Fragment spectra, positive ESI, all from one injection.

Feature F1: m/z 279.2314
m/z 81.070 (100) C6H9+
m/z 95.086 (99) C7H11+
m/z 67.055 (66) C5H7+
m/z 109.101 (50) C8H13+
m/z 123.117 (22) C9H15+
m/z 279.231 (19) precursor
m/z 121.101 (19)
m/z 83.086 (16) C6H11+
m/z 93.070 (14) C7H9+
m/z 135.117 (13) C10H15+
m/z 69.070 (13) C5H9+
m/z 161.132 (13) C12H17+
m/z 107.086 (13) C8H11+
m/z 147.117 (12) C11H15+
m/z 97.101 (11) C7H13+
m/z 133.101 (10) C10H13+
m/z 79.054 (10) C6H7+
m/z 261.221 (10) C18H29O+ (H2O lost)
-> The ion is C18H31O2+. Observed at 257 s.

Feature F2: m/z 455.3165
m/z 95.086 (100) C7H11+
m/z 159.117 (85) C12H15+
m/z 187.148 (60) C14H19+
m/z 121.101 (58)
m/z 107.086 (57) C8H11+
m/z 175.148 (57) C13H19+
m/z 173.133 (56) C13H17+
m/z 163.148 (54) C12H19+
m/z 119.086 (53) C9H11+
m/z 147.117 (52) C11H15+
m/z 109.101 (51) C8H13+
m/z 161.133 (49) C12H17+
m/z 145.101 (47) C11H13+
m/z 133.102 (47) C10H13+
m/z 81.070 (46) C6H9+
m/z 189.164 (42) C14H21+
m/z 149.096 (42)
m/z 135.117 (42) C10H15+
-> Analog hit: Asiatic Acid | CC1CCC2(C(=O)O)CCC3(C)C(=CCC4C5(C)CC(O)C(O)C(C)(CO)C5CCC43C)C2C1C | [M+H-H2O]+ | delta -16.0313 | -CH4. 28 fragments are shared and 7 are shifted. That gives C29H43O4+. The scaffold is a hypothesis. Observed at 274 s.

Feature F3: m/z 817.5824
m/z 355.263 (100) C24H35O2+
m/z 373.274 (54) C24H37O3+
m/z 356.266 (27)
m/z 337.252 (20) C24H33O+
m/z 159.117 (19) C12H15+
m/z 374.277 (14)
m/z 161.132 (11) C12H17+
m/z 147.117 (8) C11H15+
m/z 173.132 (7) C13H17+
m/z 319.241 (7) C24H31+
m/z 109.101 (6) C8H13+
m/z 199.148 (6) C15H19+
m/z 81.070 (6) C6H9+
m/z 135.117 (6) C10H15+
m/z 145.101 (6) C11H13+
m/z 213.164 (5) C16H21+
m/z 338.255 (5)
m/z 95.086 (5) C7H11+
-> The ion is C48H81O10+. Observed at 243 s.
Ranked candidates for C24H40O5 [2M+H]+: cholic acid, CC(CCC(=O)O)C1CCC2C3C(O)CC4CC(O)CCC4(C)C3CC(O)C12C, p=30% | none of these, p=70%

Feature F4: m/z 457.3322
m/z 205.159 (100) C14H21O+
m/z 161.133 (81) C12H17+
m/z 95.086 (73) C7H11+
m/z 173.133 (69) C13H17+
m/z 133.101 (66) C10H13+
m/z 109.101 (60) C8H13+
m/z 119.086 (60) C9H11+
m/z 107.086 (59) C8H11+
m/z 159.117 (58) C12H15+
m/z 187.148 (50) C14H19+
m/z 175.148 (49) C13H19+
m/z 121.101 (48)
m/z 145.101 (48) C11H13+
m/z 81.070 (47) C6H9+
m/z 105.070 (43) C8H9+
m/z 201.164 (42) C15H21+
m/z 147.117 (41) C11H15+
m/z 219.178 (36)
-> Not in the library, but it fragments like 3-Hydroxy-11-ursen-28,13-olide (CC1CCC23CCC4(C)C5(C)CCC6C(C)(C)C(O)CCC6(C)C5C=CC4(OC2=O)C3C1C) offset by +1.9793 = +O -CH2. 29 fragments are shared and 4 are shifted. So [M+H]+ of C29H44O4. Treat the relationship as a lead only. Observed at 249 s.

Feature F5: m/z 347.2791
m/z 95.086 (100) C7H11+
m/z 81.070 (93) C6H9+
m/z 279.231 (88) C18H31O2+ (CH8O3 lost)
m/z 109.101 (60) C8H13+
m/z 67.055 (57) C5H7+
m/z 91.054 (39) C7H7+
m/z 113.096 (39) C7H13O+
m/z 121.101 (34)
m/z 69.070 (33) C5H9+
m/z 123.117 (32) C9H15+
m/z 133.101 (31) C10H13+
m/z 85.101 (29) C6H13+
m/z 261.221 (28) C18H29O+ (CH10O4 lost)
m/z 93.070 (28) C7H9+
m/z 135.117 (27) C10H15+
m/z 107.086 (27) C8H11+
m/z 280.235 (24)
m/z 149.133 (24) C11H17+
-> Ion C19H39O5+, likely [M+H]+ of C19H38O5; structure open. Observed at 273 s.
Ranked candidates for C19H38O5 [M+H]+: methyl (9S,12S,13S)-9,12,13-trihydroxyoctadecanoate, CCCCCC(O)C(O)CCC(O)CCCCCCCC(=O)OC, p=30% | methyl 9,10,13-trihydroxyoctadecanoate, CCCCCC(O)CCC(O)C(O)CCCCCCCC(=O)OC, p=5% | methyl 9,10,12-trihydroxyoctadecanoate, CCCCCCC(O)CC(O)C(O)CCCCCCCC(=O)OC, p=3% | CCCCCC(O)C(O)CC(O)CCCCCCCCC(=O)OC (in silico), p=3% | none of these, p=59%

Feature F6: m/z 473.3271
m/z 159.117 (100) C12H15+
m/z 173.133 (100) C13H17+
m/z 97.065 (97) C6H9O+
m/z 161.132 (89) C12H17+
m/z 119.086 (70) C9H11+
m/z 187.148 (67) C14H19+
m/z 175.148 (67) C13H19+
m/z 199.149 (67) C15H19+
m/z 95.086 (64) C7H11+
m/z 145.101 (59) C11H13+
m/z 107.086 (58) C8H11+
m/z 133.101 (56) C10H13+
m/z 147.117 (53) C11H15+
m/z 201.164 (52) C15H21+
m/z 455.316 (51) C29H43O4+ (H2O lost)
m/z 121.101 (51)
m/z 397.274 (48)
m/z 185.133 (46) C14H17+
-> Level 3: related to the [M+H]+ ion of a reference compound, C=C(C)C1CCC2(C(=O)O)CCC3(C)C(CCC4C5(C)CCC(=O)C(C)(C)C5C(O)CC43C)C12, with +O -CH2 (+1.9793 Da). (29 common, 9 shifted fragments) Formula C29H44O5, [M+H]+. The formula is firmer than the structure. Observed at 257 s.

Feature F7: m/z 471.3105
m/z 187.148 (100) C14H19+
m/z 95.085 (88) C7H11+
m/z 163.148 (80) C12H19+
m/z 175.148 (72) C13H19+
m/z 121.101 (68)
m/z 173.133 (58) C13H17+
m/z 159.117 (58) C12H15+
m/z 107.085 (53) C8H11+
m/z 119.086 (52) C9H11+
m/z 147.117 (52) C11H15+
m/z 133.101 (50) C10H13+
m/z 161.132 (43) C12H17+
m/z 189.164 (43) C14H21+
m/z 81.070 (42)
m/z 145.101 (42) C11H13+
m/z 407.294 (41)
m/z 191.143 (40) C13H19O+
m/z 425.305 (38) C28H41O3+ (CH2O2 lost)
-> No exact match. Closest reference: Arjungenin, CC1(C)CCC2(C(=O)O)CCC3(C)C(=CCC4C5(C)CC(O)C(O)C(C)(CO)C5CCC43C)C2C1O ([M+H-H2O]+ 487.3418), shifted by -16.0313 (-CH4). (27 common, 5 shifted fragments) Ion formula C29H43O5+. The scaffold is a hypothesis. Observed at 247 s.

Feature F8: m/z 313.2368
m/z 295.226 (100) C18H31O3+ (H2O lost)
m/z 141.128 (77)
m/z 277.216 (71) C18H29O2+ (2 H2O lost)
m/z 71.086 (42) C5H11+
m/z 99.081 (42) C6H11O+
m/z 169.122 (35) C10H17O2+
m/z 109.101 (31) C8H13+
m/z 67.055 (28) C5H7+
m/z 81.070 (28) C6H9+
m/z 95.086 (24) C7H11+
m/z 135.117 (24) C10H15+
m/z 125.096 (24) C8H13O+
m/z 93.070 (24) C7H9+
m/z 97.101 (23) C7H13+
m/z 296.230 (23)
m/z 189.113 (23)
m/z 107.086 (22) C8H11+
m/z 163.112 (21) C11H15O+
-> Level 3: related to FA 18:2;O, with +O (+15.9949 Da). 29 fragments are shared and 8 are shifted. Ion C18H33O4+, neutral C18H32O4. The link is tentative. Observed at 254 s.

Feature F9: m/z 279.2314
m/z 95.086 (100) C7H11+
m/z 81.070 (98) C6H9+
m/z 279.231 (79) precursor
m/z 67.055 (65) C5H7+
m/z 109.101 (56) C8H13+
m/z 123.117 (26) C9H15+
m/z 121.101 (24)
m/z 261.221 (23) C18H29O+ (H2O lost)
m/z 93.070 (23) C7H9+
m/z 135.117 (22) C10H15+
m/z 69.070 (20) C5H9+
m/z 107.086 (19) C8H11+
m/z 137.133 (16) C10H17+
m/z 83.086 (14) C6H11+
m/z 147.117 (13) C11H15+
m/z 133.101 (13) C10H13+
m/z 243.211 (12) C18H27+ (2 H2O lost)
m/z 119.086 (12) C9H11+
-> The ion is C18H31O2+. Observed at 267 s.

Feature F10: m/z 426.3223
m/z 355.263 (100) C24H35O2+ (H9NO3 lost)
m/z 136.112 (47)
m/z 373.274 (38) C24H37O3+ (2 H2O + NH3 lost)
m/z 356.266 (30)
m/z 259.180 (26)
m/z 337.252 (25) C24H33O+ (H11NO4 lost)
m/z 132.077 (25)
m/z 159.117 (24) C12H15+
m/z 303.170 (18)
m/z 161.132 (16) C12H17+
m/z 147.117 (16) C11H15+
m/z 95.086 (15) C7H11+
m/z 81.070 (15) C6H9+
m/z 109.101 (13) C8H13+
m/z 173.133 (13) C13H17+
m/z 133.101 (12) C10H13+
m/z 374.277 (12)
m/z 107.086 (12) C8H11+
-> The ion is C24H44NO5+. Observed at 241 s.

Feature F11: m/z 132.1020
m/z 86.097 (100) C5H12N+ (CH2O2 lost)
m/z 88.004 (22)
m/z 97.010 (18)
m/z 89.002 (11)
m/z 98.007 (9)
m/z 122.019 (9)
m/z 87.100 (6)
m/z 115.964 (5)
m/z 69.070 (5) C5H9+ (CH5NO2 lost)
m/z 88.023 (4)
m/z 99.005 (3)
m/z 121.966 (3)
m/z 117.960 (3)
m/z 105.070 (3)
m/z 62.929 (3)
m/z 132.102 (3) precursor
m/z 60.045 (2)
m/z 91.055 (2)
-> Ion C6H14NO2+, likely [M+H]+ of C6H13NO2; structure open. Observed at 271 s.
Ranked candidates for C6H13NO2 [M+H]+: Leucine, CC(C)CC(N)C(=O)O, p=13% | Isoleucine, CCC(C)C(N)C(=O)O, p=6% | Norleucine, CCCCC(N)C(=O)O, p=4% | none of these, p=77%

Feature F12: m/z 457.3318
m/z 95.086 (100) C7H11+
m/z 187.148 (85) C14H19+
m/z 173.133 (76) C13H17+
m/z 107.086 (73) C8H11+
m/z 189.164 (71) C14H21+
m/z 121.101 (69)
m/z 133.101 (69) C10H13+
m/z 161.133 (67) C12H17+
m/z 109.101 (66) C8H13+
m/z 119.086 (66) C9H11+
m/z 147.117 (64) C11H15+
m/z 159.117 (63) C12H15+
m/z 175.148 (60) C13H19+
m/z 201.164 (59) C15H21+
m/z 163.148 (58) C12H19+
m/z 81.070 (51) C6H9+
m/z 145.101 (49) C11H13+
m/z 135.117 (45) C10H15+
-> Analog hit: Platanic acid | CC(=O)C1CCC2(C(=O)O)CCC3(C)C(CCC4C5(C)CCC(O)C(C)(C)C5CCC43C)C12 | [M+H]+ | delta -2.0157 | -H2. (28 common, 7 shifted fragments) That gives C29H44O4 ([M+H]+). Most simply two fewer hydrogens (one more ring or double bond), position undetermined. The link is tentative. Observed at 271 s.

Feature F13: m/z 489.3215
m/z 173.133 (100) C13H17+
m/z 161.132 (87) C12H17+
m/z 187.148 (82) C14H19+
m/z 191.143 (75) C13H19O+
m/z 159.117 (73) C12H15+
m/z 95.086 (73) C7H11+
m/z 119.086 (69) C9H11+
m/z 107.086 (67) C8H11+
m/z 145.101 (64) C11H13+
m/z 133.101 (60) C10H13+
m/z 175.148 (60) C13H19+
m/z 121.103 (58)
m/z 147.117 (58) C11H15+
m/z 109.101 (49) C8H13+
m/z 149.133 (47) C11H17+
m/z 135.117 (46) C10H15+
m/z 185.133 (45) C14H17+
m/z 149.096 (44) C10H13O+
-> Ion C29H45O6+, likely [M+H]+ of C29H44O6; structure open. Observed at 258 s.
Ranked candidates for C29H44O6 [M+H]+: CC1(C)CCC2(C(=O)O)CCC3=C(CCC4C3(C)CCC3C4(C)CC(O)C(O)C3(C)C(=O)O)C2C1, p=15% | none of these, p=85%

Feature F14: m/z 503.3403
m/z 95.086 (100) C7H11+
m/z 147.117 (79) C11H15+
m/z 109.101 (69) C8H13+
m/z 107.086 (66) C8H11+
m/z 145.101 (66) C11H13+
m/z 173.133 (65) C13H17+
m/z 121.101 (60)
m/z 187.148 (59) C14H19+
m/z 119.086 (59) C9H11+
m/z 159.117 (59) C12H15+
m/z 161.132 (58) C12H17+
m/z 467.317 (56) C30H43O4+ (2 H2O lost)
m/z 175.148 (56) C13H19+
m/z 133.101 (49) C10H13+
m/z 449.306 (48) C30H41O3+ (3 H2O lost)
m/z 81.070 (46) C6H9+
m/z 221.154 (46) C14H21O2+
m/z 105.070 (37) C8H9+
-> The ion is C30H47O6+. Observed at 276 s.

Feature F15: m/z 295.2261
m/z 81.070 (100) C6H9+
m/z 95.086 (98) C7H11+
m/z 277.216 (90) C18H29O2+ (H2O lost)
m/z 67.055 (75) C5H7+
m/z 109.101 (67) C8H13+
m/z 71.086 (55) C5H11+
m/z 99.081 (53) C6H11O+
m/z 97.101 (53) C7H13+
m/z 121.101 (51)
m/z 93.070 (49) C7H9+
m/z 107.086 (46) C8H11+
m/z 125.096 (46) C8H13O+
m/z 151.112 (42) C10H15O+
m/z 295.226 (41) precursor
m/z 135.117 (39) C10H15+
m/z 83.086 (39) C6H11+
m/z 79.054 (33) C6H7+
m/z 133.101 (30) C10H13+
-> The ion is C18H31O3+. Observed at 265 s.

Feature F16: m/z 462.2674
m/z 126.022 (100) C2H8NO3S+
m/z 337.252 (59) C24H33O+
m/z 462.266 (49) precursor
m/z 319.242 (32) C24H31+
m/z 208.064 (28) C7H14NO4S+
m/z 209.133 (28) C16H17+
m/z 227.143 (26) C16H19O+
m/z 199.149 (21) C15H19+
m/z 159.117 (20) C12H15+
m/z 107.086 (20) C8H11+
m/z 133.101 (16) C10H13+
m/z 213.164 (16) C16H21+
m/z 81.070 (16) C6H9+
m/z 338.255 (16)
m/z 95.085 (16) C7H11+
m/z 147.117 (15) C11H15+
m/z 145.101 (15) C11H13+
m/z 119.086 (15) C9H11+
-> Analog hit: (((7a,12b)-7,12-dihydroxy-24-oxocholan-24-yl)amino)ethanesulfonic acid | CC(CCC(=O)NCCS(=O)(=O)O)C1CCC2C3C(O)CC4CCCCC4(C)C3CC(O)C12C | [M+H-2H2O]+ | delta -2.0157 | -H2. 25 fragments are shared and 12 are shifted. Ion formula C26H40NO4S+. The link is tentative. Observed at 242 s.

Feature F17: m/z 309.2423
m/z 81.070 (100) C6H9+
m/z 95.086 (95) C7H11+
m/z 107.086 (69) C8H11+
m/z 275.200 (68) C18H27O2+ (CH6O lost)
m/z 67.055 (67) C5H7+
m/z 93.070 (59) C7H9+
m/z 109.101 (58) C8H13+
m/z 293.211 (57) C18H29O3+ (CH4 lost)
m/z 121.101 (57)
m/z 277.216 (54)
m/z 99.081 (51)
m/z 135.117 (51) C10H15+
m/z 97.101 (49) C7H13+
m/z 125.096 (49) C8H13O+
m/z 147.117 (49) C11H15+
m/z 71.086 (47)
m/z 83.086 (47) C6H11+
m/z 119.086 (45) C9H11+
-> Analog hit: FA 18:2;O3 | [M+H-H2O]+ | delta -1.9793 | +CH2 -O. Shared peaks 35, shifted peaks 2. Ion formula C19H33O3+. The formula is firmer than the structure. Observed at 262 s.

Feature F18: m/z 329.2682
m/z 279.231 (100) C18H31O2+ (CH6O2 lost)
m/z 95.086 (69) C7H11+
m/z 81.070 (61) C6H9+
m/z 109.101 (46) C8H13+
m/z 67.055 (33) C5H7+
m/z 261.221 (31)
m/z 121.101 (28)
m/z 135.117 (25) C10H15+
m/z 123.117 (24) C9H15+
m/z 280.235 (23)
m/z 107.086 (19) C8H11+
m/z 69.070 (18) C5H9+
m/z 93.070 (17) C7H9+
m/z 277.216 (17)
m/z 147.117 (14) C11H15+
m/z 137.133 (14) C10H17+
m/z 83.086 (14) C6H11+
m/z 243.211 (13)
-> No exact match. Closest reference: FA 18:1;O methyl ester ([M+H-H2O]+ 295.2632), shifted by +34.0055 (+H2O2). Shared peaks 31, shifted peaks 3. Ion formula C19H37O4+. Most simply two hydroxyls across a double bond, position undetermined. Treat the relationship as a lead only. Observed at 268 s.

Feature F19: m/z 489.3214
m/z 191.143 (100) C13H19O+
m/z 175.148 (95) C13H19+
m/z 173.133 (89) C13H17+
m/z 187.148 (81) C14H19+
m/z 193.159 (67) C13H21O+
m/z 161.132 (64) C12H17+
m/z 95.085 (53) C7H11+
m/z 119.086 (52) C9H11+
m/z 133.101 (50) C10H13+
m/z 159.117 (49) C12H15+
m/z 121.101 (46)
m/z 145.101 (45) C11H13+
m/z 107.086 (45) C8H11+
m/z 147.117 (44) C11H15+
m/z 149.133 (42) C11H17+
m/z 407.294 (41) C28H39O2+ (CH6O4 lost)
m/z 163.148 (41) C12H19+
m/z 209.154 (34) C13H21O2+
-> Ion C29H45O6+, likely [M+H]+ of C29H44O6; structure open. Observed at 247 s.
Ranked candidates for C29H44O6 [M+H]+: CC1(C)CCC2(C(=O)O)CCC3=C(CCC4C3(C)CCC3C4(C)CC(O)C(O)C3(C)C(=O)O)C2C1, p=16% | none of these, p=84%

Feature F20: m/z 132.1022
m/z 86.097 (100) C5H12N+ (CH2O2 lost)
m/z 88.004 (16)
m/z 97.010 (14)
m/z 89.002 (8)
m/z 98.007 (8)
m/z 87.100 (8)
m/z 122.019 (8)
m/z 115.964 (5)
m/z 69.070 (5) C5H9+ (CH5NO2 lost)
m/z 88.023 (3)
m/z 99.005 (3)
m/z 132.102 (3) precursor
m/z 62.930 (2)
m/z 117.960 (2)
m/z 105.070 (2)
m/z 121.966 (2)
m/z 60.045 (2)
m/z 91.055 (1)
-> Ion C6H14NO2+, likely [M+H]+ of C6H13NO2; structure open. Likely class: Carboxylic acids and derivatives. Observed at 258 s.
Ranked candidates for C6H13NO2 [M+H]+: Leucine, CC(C)CC(N)C(=O)O, p=13% | Isoleucine, CCC(C)C(N)C(=O)O, p=6% | Norleucine, CCCCC(N)C(=O)O, p=4% | none of these, p=77%

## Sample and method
Sample origin: Mus musculus
Acquired on: Q-Exactive
Preparation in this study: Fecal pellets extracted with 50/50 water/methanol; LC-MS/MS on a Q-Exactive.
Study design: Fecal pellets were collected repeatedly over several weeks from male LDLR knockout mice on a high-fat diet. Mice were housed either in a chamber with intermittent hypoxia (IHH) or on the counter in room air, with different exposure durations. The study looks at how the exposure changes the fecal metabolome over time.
Genotype: LDLR knockout
Material: feces
Medium: high-fat diet
Extract: 50/50 water/methanol
Cage: 6
Setting: In chamber
Latitude and longitude as deposited: 32.84 N, 117.26 W
Treatment: intermittent hypoxia (IHH)
Time: collection 1
Dose: 6 weeks
Title: Mouse Fecal Metabolites
